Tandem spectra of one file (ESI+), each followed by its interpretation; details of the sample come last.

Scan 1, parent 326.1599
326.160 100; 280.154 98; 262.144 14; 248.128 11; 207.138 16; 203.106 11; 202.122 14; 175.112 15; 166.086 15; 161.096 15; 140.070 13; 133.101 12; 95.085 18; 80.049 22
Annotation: Level 3: related to the [M+H]+ ion of 3-Pyrrolidineacetic acid, 2-carboxy-4-[(1Z,3E,5R)-5-carboxy-1-methyl-1,3-hexadien-1-yl]-, (2S,3S,4S)-, CC(=CC=CC(C)C(=O)O)C1CNC(C(=O)O)C1CC(=O)O, with +CH2 (+14.0157 Da). (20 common, 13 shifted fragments) Ion C16H24NO6+, neutral C16H23NO6. Reads as one more CH2 (methylated form or homolog). Treat the relationship as a lead only. RT = 3.8 min.
Fragment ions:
- m/z 326.160 C16H24NO6+ (precursor)
- m/z 280.154 C15H22NO4+ (loss of CH2O2)
- m/z 262.144 C15H20NO3+ (loss of CH2O2 + H2O)
- m/z 248.128 C14H18NO3+ (loss of C2H6O3)
- m/z 207.138 C13H19O2+
- m/z 203.106 C13H15O2+
- m/z 202.122 C13H16NO+
- m/z 175.112 C12H15O+
- m/z 166.086 C9H12NO2+
- m/z 161.096 C11H13O+
- m/z 140.070 C7H10NO2+
- m/z 133.101 C10H13+
- m/z 95.085 C7H11+
- m/z 80.049 C5H6N+

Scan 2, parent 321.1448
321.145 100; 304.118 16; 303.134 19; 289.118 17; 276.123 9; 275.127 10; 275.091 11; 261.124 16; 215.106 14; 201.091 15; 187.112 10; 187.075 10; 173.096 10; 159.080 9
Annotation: Composition C16H21N2O5+; not identified further. Estimated probability 0.95. RT = 3.8 min.
Fragment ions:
- m/z 321.145 C16H21N2O5+ (precursor)
- m/z 304.118 C16H18NO5+ (loss of NH3)
- m/z 303.134 C16H19N2O4+ (loss of H2O)
- m/z 289.118 C15H17N2O4+ (loss of CH4O)
- m/z 276.123 C15H18NO4+ (loss of CH3NO)
- m/z 275.091 C15H15O5+ (loss of CH6N2)
- m/z 261.124 C14H17N2O3+ (loss of C2H4O2)
- m/z 215.106 C14H15O2+
- m/z 201.091 C13H13O2+
- m/z 187.112 C13H15O+
- m/z 187.075 C12H11O2+
- m/z 173.096 C12H13O+
- m/z 159.080 C11H11O+

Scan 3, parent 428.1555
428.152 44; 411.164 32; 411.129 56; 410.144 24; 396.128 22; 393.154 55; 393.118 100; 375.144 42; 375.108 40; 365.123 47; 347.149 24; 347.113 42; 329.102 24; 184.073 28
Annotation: Composition C19H26NO10+; not identified further. Estimated probability 0.99. RT = 3.7 min.
Fragment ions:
- m/z 428.152 C19H26NO10+ (precursor)
- m/z 411.129 C19H23O10+ (loss of NH3)
- m/z 410.144 C19H24NO9+ (loss of H2O)
- m/z 396.128 C18H22NO9+ (loss of CH4O)
- m/z 393.118 C19H21O9+ (loss of H2O + NH3)
- m/z 375.108 C19H19O8+ (loss of 2 H2O + NH3)
- m/z 365.123 C18H21O8+ (loss of CH5NO2)
- m/z 347.113 C18H19O7+ (loss of CH7NO3)
- m/z 329.102 C18H17O6+ (loss of CH9NO4)
- m/z 184.073 C9H12O4+•

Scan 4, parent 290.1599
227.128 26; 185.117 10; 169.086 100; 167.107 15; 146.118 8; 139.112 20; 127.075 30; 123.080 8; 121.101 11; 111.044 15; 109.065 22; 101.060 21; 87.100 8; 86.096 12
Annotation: Composition C13H24NO6+; not identified further. Estimated probability 0.99. RT = 3.8 min.
Fragment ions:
- m/z 227.128 C12H19O4+ (loss of CH5NO2)
- m/z 185.117 C10H17O3+
- m/z 169.086 C9H13O3+
- m/z 167.107 C10H15O2+
- m/z 139.112 C9H15O+
- m/z 127.075 C7H11O2+
- m/z 123.080 C8H11O+
- m/z 121.101 C9H13+
- m/z 111.044 C6H7O2+
- m/z 109.065 C7H9O+
- m/z 101.060 C5H9O2+

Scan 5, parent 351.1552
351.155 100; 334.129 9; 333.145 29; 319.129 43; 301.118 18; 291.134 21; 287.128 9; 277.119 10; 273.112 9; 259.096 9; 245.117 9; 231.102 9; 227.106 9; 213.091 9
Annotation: Composition C17H23N2O6+; not identified further. Estimated probability 1.00. RT = 3.8 min.
Fragment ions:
- m/z 351.155 C17H23N2O6+ (precursor)
- m/z 334.129 C17H20NO6+ (loss of NH3)
- m/z 333.145 C17H21N2O5+ (loss of H2O)
- m/z 319.129 C16H19N2O5+ (loss of CH4O)
- m/z 301.118 C16H17N2O4+ (loss of CH6O2)
- m/z 291.134 C15H19N2O4+ (loss of C2H4O2)
- m/z 273.112 C16H17O4+ (loss of CH6N2O2)
- m/z 259.096 C15H15O4+ (loss of C2H8N2O2)
- m/z 245.117 C15H17O3+
- m/z 231.102 C14H15O3+
- m/z 227.106 C15H15O2+
- m/z 213.091 C14H13O2+

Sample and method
MS platform: Orbitrap Fusion Lumos
Preparation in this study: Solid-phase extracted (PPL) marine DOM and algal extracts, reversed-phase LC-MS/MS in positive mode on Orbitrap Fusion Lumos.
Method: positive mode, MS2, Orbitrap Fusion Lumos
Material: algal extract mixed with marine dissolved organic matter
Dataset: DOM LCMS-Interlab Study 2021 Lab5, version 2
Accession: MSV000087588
